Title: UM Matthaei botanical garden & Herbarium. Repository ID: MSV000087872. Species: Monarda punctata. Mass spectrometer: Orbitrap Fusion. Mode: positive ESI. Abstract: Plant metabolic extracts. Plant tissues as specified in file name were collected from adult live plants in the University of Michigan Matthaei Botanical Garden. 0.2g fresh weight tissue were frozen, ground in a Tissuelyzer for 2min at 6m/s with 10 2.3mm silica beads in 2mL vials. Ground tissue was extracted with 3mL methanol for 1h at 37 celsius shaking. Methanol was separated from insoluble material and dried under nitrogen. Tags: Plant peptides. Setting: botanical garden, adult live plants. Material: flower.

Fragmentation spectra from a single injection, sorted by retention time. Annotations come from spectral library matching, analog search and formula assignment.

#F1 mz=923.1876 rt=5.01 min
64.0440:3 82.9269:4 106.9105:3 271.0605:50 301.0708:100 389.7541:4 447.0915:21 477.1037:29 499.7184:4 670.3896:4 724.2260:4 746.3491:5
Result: No annotation.

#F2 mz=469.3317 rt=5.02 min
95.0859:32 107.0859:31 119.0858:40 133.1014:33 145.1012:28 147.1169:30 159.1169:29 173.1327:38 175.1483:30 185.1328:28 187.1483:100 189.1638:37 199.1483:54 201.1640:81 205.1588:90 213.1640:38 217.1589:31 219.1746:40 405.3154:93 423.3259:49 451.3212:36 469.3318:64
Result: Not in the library, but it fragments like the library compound (C=C(C)C1CCC2(C(=O)O)CCC3(C)C(CCC4C5(C)CCC(=O)C(C)(C)C5C(O)CC43C)C12) offset by -2.0157 = -H2. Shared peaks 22, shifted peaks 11. That gives C30H44O4 ([M+H]+). Likely change: two fewer hydrogens (one more ring or double bond). Treat the relationship as a lead only.
Annotated peaks: 469.3318 C30H45O4+ precursor; 451.3212 C30H43O3+ (loss of H2O); 405.3154 C29H41O+ (loss of CH2O2 + H2O); 219.1746 C15H23O+; 217.1589 C15H21O+; 213.1640 C16H21+; 205.1588 C14H21O+; 201.1640 C15H21+; 199.1483 C15H19+; 189.1638 C14H21+; 187.1483 C14H19+; 185.1328 C14H17+; 175.1483 C13H19+; 173.1327 C13H17+; 159.1169 C12H15+; 147.1169 C11H15+; 145.1012 C11H13+; 133.1014 C10H13+; 119.0858 C9H11+; 107.0859 C8H11+; 95.0859 C7H11+

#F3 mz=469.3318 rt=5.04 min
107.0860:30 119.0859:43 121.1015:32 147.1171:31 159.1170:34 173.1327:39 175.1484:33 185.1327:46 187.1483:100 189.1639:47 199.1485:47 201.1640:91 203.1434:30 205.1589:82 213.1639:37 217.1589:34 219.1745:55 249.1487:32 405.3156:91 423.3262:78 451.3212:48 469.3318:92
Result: Level 3: related to the [M+H]+ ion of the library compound, C=C(C)C1CCC2(C(=O)O)CCC3(C)C(CCC4C5(C)CCC(=O)C(C)(C)C5C(O)CC43C)C12, with -H2 (-2.0157 Da). 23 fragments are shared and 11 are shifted. Formula C30H44O4, [M+H]+. Treat the relationship as a lead only.
Annotated peaks: 469.3318 C30H45O4+ precursor; 451.3212 C30H43O3+ (loss of H2O); 405.3156 C29H41O+ (loss of CH2O2 + H2O); 219.1745 C15H23O+; 217.1589 C15H21O+; 213.1639 C16H21+; 205.1589 C14H21O+; 203.1434 C14H19O+; 201.1640 C15H21+; 199.1485 C15H19+; 189.1639 C14H21+; 187.1483 C14H19+; 185.1327 C14H17+; 175.1484 C13H19+; 173.1327 C13H17+; 159.1170 C12H15+; 147.1171 C11H15+; 121.1015 C9H13+; 119.0859 C9H11+; 107.0860 C8H11+

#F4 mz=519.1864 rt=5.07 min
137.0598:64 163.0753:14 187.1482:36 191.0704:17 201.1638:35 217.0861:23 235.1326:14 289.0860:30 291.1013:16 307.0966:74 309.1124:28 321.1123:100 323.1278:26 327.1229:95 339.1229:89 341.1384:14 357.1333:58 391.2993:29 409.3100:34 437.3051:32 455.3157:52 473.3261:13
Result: Ion formula C26H31O11+; adduct and structure open. Estimated probability 0.96.
Annotated peaks: 357.1333 C20H21O6+ (loss of C6H10O5); 341.1384 C20H21O5+ (loss of C6H10O6); 339.1229 C20H19O5+ (loss of C6H12O6); 327.1229 C19H19O5+ (loss of C7H12O6); 323.1278 C20H19O4+ (loss of C6H12O7); 321.1123 C20H17O4+ (loss of C6H14O7); 309.1124 C19H17O4+; 307.0966 C19H15O4+; 291.1013 C19H15O3+; 235.1326 C14H19O3+; 217.0861 C13H13O3+; 201.1638 C15H21+; 191.0704 C11H11O3+; 187.1482 C14H19+; 163.0753 C10H11O2+; 137.0598 C8H9O2+

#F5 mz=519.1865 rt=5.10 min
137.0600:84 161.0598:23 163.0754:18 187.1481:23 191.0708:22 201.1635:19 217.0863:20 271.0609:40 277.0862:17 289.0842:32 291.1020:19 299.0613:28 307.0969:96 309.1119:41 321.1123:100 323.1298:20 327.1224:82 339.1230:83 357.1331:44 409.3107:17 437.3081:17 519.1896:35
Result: Ion formula C26H31O11+; adduct and structure open. Estimated probability 0.98.
Annotated peaks: 519.1896 C26H31O11+ precursor; 357.1331 C20H21O6+ (loss of C6H10O5); 339.1230 C20H19O5+ (loss of C6H12O6); 327.1224 C19H19O5+ (loss of C7H12O6); 323.1298 C20H19O4+ (loss of C6H12O7); 321.1123 C20H17O4+ (loss of C6H14O7); 309.1119 C19H17O4+; 307.0969 C19H15O4+; 299.0613 C9H15O11+; 291.1020 C19H15O3+; 277.0862 C18H13O3+; 271.0609 C15H11O5+; 217.0863 C13H13O3+; 201.1635 C15H21+; 191.0708 C11H11O3+; 187.1481 C14H19+; 163.0754 C10H11O2+; 161.0598 C10H9O2+; 137.0600 C8H9O2+

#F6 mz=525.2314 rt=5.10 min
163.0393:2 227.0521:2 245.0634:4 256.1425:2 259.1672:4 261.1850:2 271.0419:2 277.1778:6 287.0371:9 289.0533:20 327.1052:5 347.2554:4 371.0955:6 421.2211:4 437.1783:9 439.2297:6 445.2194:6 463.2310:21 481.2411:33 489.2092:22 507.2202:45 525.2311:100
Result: C24H38NaO11+; most likely C24H38O11 as [M+Na]+. No structure assigned. Estimated probability 0.96.
Annotated peaks: 525.2311 C24H38NaO11+ precursor; 507.2202 C24H36NaO10+ (loss of H2O); 481.2411 C23H38NaO9+ (loss of CO2); 463.2310 C23H36NaO8+ (loss of CH2O3); 445.2194 C23H34NaO7+ (loss of CH4O4); 439.2297 C21H36NaO8+ (loss of C3H2O3); 437.1783 C20H30NaO9+ (loss of C4H8O2); 371.0955 C14H20NaO10+ (loss of C10H18O); 347.2554 C20H36NaO3+ (loss of C4H2O8); 327.1052 C13H20NaO8+ (loss of C11H18O3); 289.0533 C9H14NaO9+; 287.0371 C9H12NaO9+; 277.1778 C15H26NaO3+; 261.1850 C17H25O2+; 259.1672 C15H24NaO2+; 245.0634 C8H14NaO7+; 227.0521 C8H12NaO6+; 163.0393 C9H7O3+

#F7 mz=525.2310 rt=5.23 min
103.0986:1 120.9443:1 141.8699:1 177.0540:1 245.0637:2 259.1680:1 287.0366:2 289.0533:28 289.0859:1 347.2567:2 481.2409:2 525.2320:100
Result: C24H38NaO11+; most likely C24H38O11 as [M+Na]+. No structure assigned. Estimated probability 0.93.
Annotated peaks: 525.2320 C24H38NaO11+ precursor; 481.2409 C23H38NaO9+ (loss of CO2); 289.0533 C9H14NaO9+; 287.0366 C9H12NaO9+; 259.1680 C15H24NaO2+; 245.0637 C8H14NaO7+

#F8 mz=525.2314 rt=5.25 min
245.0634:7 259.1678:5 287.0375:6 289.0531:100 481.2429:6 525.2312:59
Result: C24H38NaO11+; most likely C24H38O11 as [M+Na]+. No structure assigned. Estimated probability 0.95.
Annotated peaks: 525.2312 C24H38NaO11+ precursor; 481.2429 C23H38NaO9+ (loss of CO2); 289.0531 C9H14NaO9+; 287.0375 C9H12NaO9+; 259.1678 C15H24NaO2+; 245.0634 C8H14NaO7+

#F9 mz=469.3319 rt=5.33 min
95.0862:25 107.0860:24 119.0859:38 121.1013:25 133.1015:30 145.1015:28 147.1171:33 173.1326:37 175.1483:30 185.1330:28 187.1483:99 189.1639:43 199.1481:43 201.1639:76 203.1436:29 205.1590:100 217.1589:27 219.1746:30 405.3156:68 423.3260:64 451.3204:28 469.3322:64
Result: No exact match. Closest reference: a known compound, C=C(C)C1CCC2(C(=O)O)CCC3(C)C(CCC4C5(C)CCC(=O)C(C)(C)C5C(O)CC43C)C12 ([M+H]+ 471.3469), shifted by -2.0157 (-H2). (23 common, 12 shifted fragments) Likely C30H44O4, observed as [M+H]+. Most simply two fewer hydrogens (one more ring or double bond), position undetermined. The scaffold is a hypothesis.
Annotated peaks: 469.3322 C30H45O4+ precursor; 451.3204 C30H43O3+ (loss of H2O); 405.3156 C29H41O+ (loss of CH2O2 + H2O); 219.1746 C15H23O+; 217.1589 C15H21O+; 205.1590 C14H21O+; 203.1436 C14H19O+; 201.1639 C15H21+; 199.1481 C15H19+; 189.1639 C14H21+; 187.1483 C14H19+; 185.1330 C14H17+; 175.1483 C13H19+; 173.1326 C13H17+; 147.1171 C11H15+; 145.1015 C11H13+; 133.1015 C10H13+; 121.1013 C9H13+; 119.0859 C9H11+; 107.0860 C8H11+; 95.0862 C7H11+

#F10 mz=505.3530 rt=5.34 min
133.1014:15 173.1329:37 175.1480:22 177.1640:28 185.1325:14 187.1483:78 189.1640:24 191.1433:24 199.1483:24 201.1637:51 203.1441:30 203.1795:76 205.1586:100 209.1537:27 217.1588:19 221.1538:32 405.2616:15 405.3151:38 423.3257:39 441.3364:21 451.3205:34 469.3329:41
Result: Ion formula C30H49O6+; adduct and structure open. Estimated probability 1.00.
Annotated peaks: 469.3329 C30H45O4+ (loss of 2 H2O); 451.3205 C30H43O3+ (loss of 3 H2O); 441.3364 C29H45O3+ (loss of CH2O2 + H2O); 423.3257 C29H43O2+ (loss of CH6O4); 405.3151 C29H41O+ (loss of CH8O5); 221.1538 C14H21O2+; 217.1588 C15H21O+; 209.1537 C13H21O2+; 205.1586 C14H21O+; 203.1795 C15H23+; 203.1441 C14H19O+; 201.1637 C15H21+; 199.1483 C15H19+; 191.1433 C13H19O+; 189.1640 C14H21+; 187.1483 C14H19+; 185.1325 C14H17+; 177.1640 C13H21+; 175.1480 C13H19+; 173.1329 C13H17+; 133.1014 C10H13+

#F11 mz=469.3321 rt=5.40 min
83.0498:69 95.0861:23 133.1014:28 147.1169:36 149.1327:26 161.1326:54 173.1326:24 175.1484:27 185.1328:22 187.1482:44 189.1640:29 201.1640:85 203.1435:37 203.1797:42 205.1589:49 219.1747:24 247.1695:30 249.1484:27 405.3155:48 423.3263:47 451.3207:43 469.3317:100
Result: Level 3: related to the [M+H]+ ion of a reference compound, C=C(C)C1CCC2(C(=O)O)CCC3(C)C(CCC4C5(C)CCC(=O)C(C)(C)C5C(O)CC43C)C12, with -H2 (-2.0157 Da). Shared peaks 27, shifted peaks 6. Ion C30H45O4+, neutral C30H44O4. Treat the relationship as a lead only. May be an in-source fragment of F10.
Annotated peaks: 469.3317 C30H45O4+ precursor; 451.3207 C30H43O3+ (loss of H2O); 405.3155 C29H41O+ (loss of CH2O2 + H2O); 219.1747 C15H23O+; 205.1589 C14H21O+; 203.1797 C15H23+; 203.1435 C14H19O+; 201.1640 C15H21+; 189.1640 C14H21+; 187.1482 C14H19+; 185.1328 C14H17+; 175.1484 C13H19+; 173.1326 C13H17+; 161.1326 C12H17+; 149.1327 C11H17+; 147.1169 C11H15+; 133.1014 C10H13+; 95.0861 C7H11+

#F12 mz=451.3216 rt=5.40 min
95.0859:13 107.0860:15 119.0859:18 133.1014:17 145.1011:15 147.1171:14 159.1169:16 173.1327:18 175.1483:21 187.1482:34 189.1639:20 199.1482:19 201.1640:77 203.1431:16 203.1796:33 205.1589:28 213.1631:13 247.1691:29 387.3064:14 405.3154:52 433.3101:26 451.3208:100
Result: Ion formula C30H43O3+; adduct and structure open. Estimated probability 1.00.
Annotated peaks: 451.3208 C30H43O3+ precursor; 433.3101 C30H41O2+ (loss of H2O); 405.3154 C29H41O+ (loss of CH2O2); 387.3064 C29H39+ (loss of CH2O2 + H2O); 247.1691 C16H23O2+; 213.1631 C16H21+; 205.1589 C14H21O+; 203.1796 C15H23+; 203.1431 C14H19O+; 201.1640 C15H21+; 199.1482 C15H19+; 189.1639 C14H21+; 187.1482 C14H19+; 175.1483 C13H19+; 173.1327 C13H17+; 159.1169 C12H15+; 147.1171 C11H15+; 145.1011 C11H13+; 133.1014 C10H13+; 119.0859 C9H11+; 107.0860 C8H11+; 95.0859 C7H11+

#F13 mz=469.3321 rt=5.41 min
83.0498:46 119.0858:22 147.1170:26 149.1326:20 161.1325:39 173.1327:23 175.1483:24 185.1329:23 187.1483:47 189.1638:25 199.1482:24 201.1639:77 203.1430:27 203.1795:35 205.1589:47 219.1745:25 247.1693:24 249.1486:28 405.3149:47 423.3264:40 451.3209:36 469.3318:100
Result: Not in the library, but it fragments like a known compound (C=C(C)C1CCC2(C(=O)O)CCC3(C)C(CCC4C5(C)CCC(=O)C(C)(C)C5C(O)CC43C)C12) offset by -2.0157 = -H2. 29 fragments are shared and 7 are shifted. So [M+H]+ of C30H44O4. Reads as two fewer hydrogens (one more ring or double bond). The link is tentative.
Annotated peaks: 469.3318 C30H45O4+ precursor; 451.3209 C30H43O3+ (loss of H2O); 405.3149 C29H41O+ (loss of CH2O2 + H2O); 219.1745 C15H23O+; 205.1589 C14H21O+; 203.1795 C15H23+; 203.1430 C14H19O+; 201.1639 C15H21+; 199.1482 C15H19+; 189.1638 C14H21+; 187.1483 C14H19+; 185.1329 C14H17+; 175.1483 C13H19+; 173.1327 C13H17+; 161.1325 C12H17+; 149.1326 C11H17+; 147.1170 C11H15+; 119.0858 C9H11+

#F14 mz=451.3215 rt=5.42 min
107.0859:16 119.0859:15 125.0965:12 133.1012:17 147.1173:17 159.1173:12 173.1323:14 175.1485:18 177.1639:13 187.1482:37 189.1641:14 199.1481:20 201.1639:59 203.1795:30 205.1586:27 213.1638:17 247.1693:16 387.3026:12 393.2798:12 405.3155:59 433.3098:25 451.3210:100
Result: [M+H]+ of C30H42O3. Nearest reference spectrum Dysolenticin B, CC(C)=CC1C=C(C2CCC3(C)C4=CCC5C(C)(C)C(=O)CCC5(C)C4CCC23C)C(=O)O1; the fit is partial, so an isomer is as likely. Co-elutes with F11, which gives this ion as a fragment: possibly formed in the source.
Annotated peaks: 451.3210 C30H43O3+ precursor; 433.3098 C30H41O2+ (loss of H2O); 405.3155 C29H41O+ (loss of CH2O2); 213.1638 C16H21+; 203.1795 C15H23+; 201.1639 C15H21+; 199.1481 C15H19+; 189.1641 C14H21+; 187.1482 C14H19+; 177.1639 C13H21+; 175.1485 C13H19+; 173.1323 C13H17+; 159.1173 C12H15+; 147.1173 C11H15+; 133.1012 C10H13+; 119.0859 C9H11+; 107.0859 C8H11+

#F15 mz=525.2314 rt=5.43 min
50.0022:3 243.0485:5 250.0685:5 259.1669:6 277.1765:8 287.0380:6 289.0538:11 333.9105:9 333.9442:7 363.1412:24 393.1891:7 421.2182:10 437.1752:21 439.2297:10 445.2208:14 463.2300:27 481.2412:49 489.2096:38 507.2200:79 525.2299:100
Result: C24H38NaO11+; most likely C24H38O11 as [M+Na]+. No structure assigned. Estimated probability 0.96.
Annotated peaks: 525.2299 C24H38NaO11+ precursor; 507.2200 C24H36NaO10+ (loss of H2O); 481.2412 C23H38NaO9+ (loss of CO2); 463.2300 C23H36NaO8+ (loss of CH2O3); 445.2208 C23H34NaO7+ (loss of CH4O4); 439.2297 C21H36NaO8+ (loss of C3H2O3); 421.2182 C21H34NaO7+ (loss of C3H4O4); 393.1891 C19H30NaO7+ (loss of C5H8O4); 363.1412 C17H24NaO7+ (loss of C7H14O4); 289.0538 C9H14NaO9+; 287.0380 C9H12NaO9+; 277.1765 C15H26NaO3+; 259.1669 C15H24NaO2+; 243.0485 C8H12NaO7+

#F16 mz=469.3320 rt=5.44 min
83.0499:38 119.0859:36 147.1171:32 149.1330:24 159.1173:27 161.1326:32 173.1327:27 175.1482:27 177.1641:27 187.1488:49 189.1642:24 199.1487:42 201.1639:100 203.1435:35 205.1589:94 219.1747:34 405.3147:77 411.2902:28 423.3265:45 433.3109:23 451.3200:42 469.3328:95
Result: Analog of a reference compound (C=C(C)C1CCC2(C(=O)O)CCC3(C)C(CCC4C5(C)CCC(=O)C(C)(C)C5C(O)CC43C)C12); mass difference -2.0157, -H2. 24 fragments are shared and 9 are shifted. That gives C30H44O4 ([M+H]+). The scaffold is a hypothesis.
Annotated peaks: 469.3328 C30H45O4+ precursor; 451.3200 C30H43O3+ (loss of H2O); 433.3109 C30H41O2+ (loss of 2 H2O); 405.3147 C29H41O+ (loss of CH2O2 + H2O); 219.1747 C15H23O+; 205.1589 C14H21O+; 203.1435 C14H19O+; 201.1639 C15H21+; 199.1487 C15H19+; 189.1642 C14H21+; 187.1488 C14H19+; 177.1641 C13H21+; 175.1482 C13H19+; 173.1327 C13H17+; 161.1326 C12H17+; 159.1173 C12H15+; 149.1330 C11H17+; 147.1171 C11H15+; 119.0859 C9H11+

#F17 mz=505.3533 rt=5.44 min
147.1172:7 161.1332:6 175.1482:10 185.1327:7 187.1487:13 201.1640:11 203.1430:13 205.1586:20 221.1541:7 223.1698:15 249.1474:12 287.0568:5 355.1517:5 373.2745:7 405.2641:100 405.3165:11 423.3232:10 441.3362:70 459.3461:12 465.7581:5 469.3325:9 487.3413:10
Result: C30H49O6+; most likely C30H48O6 as [M+H]+. No structure assigned. Estimated probability 0.86.
Annotated peaks: 487.3413 C30H47O5+ (loss of H2O); 469.3325 C30H45O4+ (loss of 2 H2O); 459.3461 C29H47O4+ (loss of CH2O2); 441.3362 C29H45O3+ (loss of CH2O2 + H2O); 405.3165 C29H41O+ (loss of CH8O5); 405.2641 C24H37O5+ (loss of C6H12O); 373.2745 C24H37O3+ (loss of C6H12O3); 223.1698 C14H23O2+; 221.1541 C14H21O2+; 205.1586 C14H21O+; 203.1430 C14H19O+; 201.1640 C15H21+; 187.1487 C14H19+; 185.1327 C14H17+; 175.1482 C13H19+; 161.1332 C12H17+; 147.1172 C11H15+

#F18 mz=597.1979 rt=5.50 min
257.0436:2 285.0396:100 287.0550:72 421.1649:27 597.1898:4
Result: No annotation.

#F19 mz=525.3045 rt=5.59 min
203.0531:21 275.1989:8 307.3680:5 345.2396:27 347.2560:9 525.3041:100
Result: C26H46NaO9+; most likely C26H46O9 as [M+Na]+. No structure assigned. Estimated probability 0.98.
Annotated peaks: 525.3041 C26H46NaO9+ precursor; 347.2560 C20H36NaO3+ (loss of C6H10O6); 345.2396 C20H34NaO3+ (loss of C6H12O6); 275.1989 C16H28NaO2+; 203.0531 C6H12NaO6+

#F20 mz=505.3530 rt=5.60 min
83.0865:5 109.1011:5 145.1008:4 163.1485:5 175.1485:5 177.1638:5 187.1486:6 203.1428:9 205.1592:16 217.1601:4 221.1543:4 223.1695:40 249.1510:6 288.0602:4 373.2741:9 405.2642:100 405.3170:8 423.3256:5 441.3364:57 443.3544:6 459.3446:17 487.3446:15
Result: Ion formula C30H49O6+; adduct and structure open. Estimated probability 1.00.
Annotated peaks: 487.3446 C30H47O5+ (loss of H2O); 443.3544 C29H47O3+ (loss of CH2O3); 441.3364 C29H45O3+ (loss of CH2O2 + H2O); 423.3256 C29H43O2+ (loss of CH6O4); 405.3170 C29H41O+ (loss of CH8O5); 405.2642 C24H37O5+ (loss of C6H12O); 373.2741 C24H37O3+ (loss of C6H12O3); 223.1695 C14H23O2+; 205.1592 C14H21O+; 203.1428 C14H19O+; 187.1486 C14H19+; 177.1638 C13H21+; 175.1485 C13H19+; 163.1485 C12H19+; 109.1011 C8H13+; 83.0865 C6H11+

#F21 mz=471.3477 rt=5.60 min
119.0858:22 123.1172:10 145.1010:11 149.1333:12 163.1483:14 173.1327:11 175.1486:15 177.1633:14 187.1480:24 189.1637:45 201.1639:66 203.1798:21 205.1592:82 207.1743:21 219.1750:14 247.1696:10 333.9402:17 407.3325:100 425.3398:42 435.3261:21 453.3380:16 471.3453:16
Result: Ion formula C30H47O4+; adduct and structure open. Class: Prenol lipids. Estimated probability 1.00.
Annotated peaks: 471.3453 C30H47O4+ precursor; 453.3380 C30H45O3+ (loss of H2O); 435.3261 C30H43O2+ (loss of 2 H2O); 425.3398 C29H45O2+ (loss of CH2O2); 407.3325 C29H43O+ (loss of CH2O2 + H2O); 247.1696 C16H23O2+; 219.1750 C15H23O+; 207.1743 C14H23O+; 205.1592 C14H21O+; 203.1798 C15H23+; 201.1639 C15H21+; 189.1637 C14H21+; 187.1480 C14H19+; 177.1633 C13H21+; 175.1486 C13H19+; 173.1327 C13H17+; 163.1483 C12H19+; 149.1333 C11H17+; 145.1010 C11H13+; 123.1172 C9H15+; 119.0858 C9H11+

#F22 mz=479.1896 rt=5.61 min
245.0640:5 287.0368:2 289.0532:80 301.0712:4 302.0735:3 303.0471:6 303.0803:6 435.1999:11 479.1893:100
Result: C22H32NaO10+; most likely C22H32O10 as [M+Na]+. No structure assigned. Estimated probability 0.97.
Annotated peaks: 479.1893 C22H32NaO10+ precursor; 435.1999 C21H32NaO8+ (loss of CO2); 303.0471 C13H12NaO7+ (loss of C9H20O3); 289.0532 C9H14NaO9+ (loss of C13H18O); 245.0640 C8H14NaO7+
Candidates for C22H32O10 [M+Na]+, with the chance of each: CC1=CC(=O)CC(C)(C)C1C=CC(C)OC1OC(COC(=O)CC(=O)O)C(O)C(O)C1O (in silico) (0.11); CC(=O)C=CC1C(C)=CC(OC2OC(COC(=O)CC(=O)O)C(O)C(O)C2O)CC1(C)C (in silico) (0.03); other (0.86)

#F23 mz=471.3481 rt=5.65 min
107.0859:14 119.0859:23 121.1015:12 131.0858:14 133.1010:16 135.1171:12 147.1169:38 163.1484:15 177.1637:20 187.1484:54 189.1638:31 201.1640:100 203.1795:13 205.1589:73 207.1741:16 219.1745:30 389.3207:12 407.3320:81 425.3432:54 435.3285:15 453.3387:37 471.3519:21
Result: Ion formula C30H47O4+; adduct and structure open. Estimated probability 1.00.
Annotated peaks: 471.3519 C30H47O4+ precursor; 453.3387 C30H45O3+ (loss of H2O); 435.3285 C30H43O2+ (loss of 2 H2O); 425.3432 C29H45O2+ (loss of CH2O2); 407.3320 C29H43O+ (loss of CH2O2 + H2O); 389.3207 C29H41+ (loss of CH6O4); 219.1745 C15H23O+; 207.1741 C14H23O+; 205.1589 C14H21O+; 203.1795 C15H23+; 201.1640 C15H21+; 189.1638 C14H21+; 187.1484 C14H19+; 177.1637 C13H21+; 163.1484 C12H19+; 147.1169 C11H15+; 135.1171 C10H15+; 133.1010 C10H13+; 131.0858 C10H11+; 121.1015 C9H13+; 119.0859 C9H11+; 107.0859 C8H11+

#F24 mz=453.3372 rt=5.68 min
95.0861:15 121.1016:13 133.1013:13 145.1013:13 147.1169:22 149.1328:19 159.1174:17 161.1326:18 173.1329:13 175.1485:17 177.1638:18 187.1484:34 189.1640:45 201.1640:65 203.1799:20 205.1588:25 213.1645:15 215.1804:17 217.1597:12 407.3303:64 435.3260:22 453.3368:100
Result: Ion formula C30H45O3+; adduct and structure open. Estimated probability 1.00.
Annotated peaks: 453.3368 C30H45O3+ precursor; 435.3260 C30H43O2+ (loss of H2O); 407.3303 C29H43O+ (loss of CH2O2); 217.1597 C15H21O+; 215.1804 C16H23+; 213.1645 C16H21+; 205.1588 C14H21O+; 203.1799 C15H23+; 201.1640 C15H21+; 189.1640 C14H21+; 187.1484 C14H19+; 177.1638 C13H21+; 175.1485 C13H19+; 173.1329 C13H17+; 161.1326 C12H17+; 159.1174 C12H15+; 149.1328 C11H17+; 147.1169 C11H15+; 145.1013 C11H13+; 133.1013 C10H13+; 121.1016 C9H13+; 95.0861 C7H11+

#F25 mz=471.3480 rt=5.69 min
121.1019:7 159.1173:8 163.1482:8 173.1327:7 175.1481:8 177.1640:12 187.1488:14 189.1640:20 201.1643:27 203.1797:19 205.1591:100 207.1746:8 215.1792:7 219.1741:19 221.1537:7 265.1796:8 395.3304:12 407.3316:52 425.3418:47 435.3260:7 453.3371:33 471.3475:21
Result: Ion formula C30H47O4+; adduct and structure open. Estimated probability 1.00.
Annotated peaks: 471.3475 C30H47O4+ precursor; 453.3371 C30H45O3+ (loss of H2O); 435.3260 C30H43O2+ (loss of 2 H2O); 425.3418 C29H45O2+ (loss of CH2O2); 407.3316 C29H43O+ (loss of CH2O2 + H2O); 395.3304 C28H43O+ (loss of C2H4O3); 265.1796 C16H25O3+; 221.1537 C14H21O2+; 219.1741 C15H23O+; 215.1792 C16H23+; 207.1746 C14H23O+; 205.1591 C14H21O+; 203.1797 C15H23+; 201.1643 C15H21+; 189.1640 C14H21+; 187.1488 C14H19+; 177.1640 C13H21+; 175.1481 C13H19+; 173.1327 C13H17+; 163.1482 C12H19+; 159.1173 C12H15+; 121.1019 C9H13+
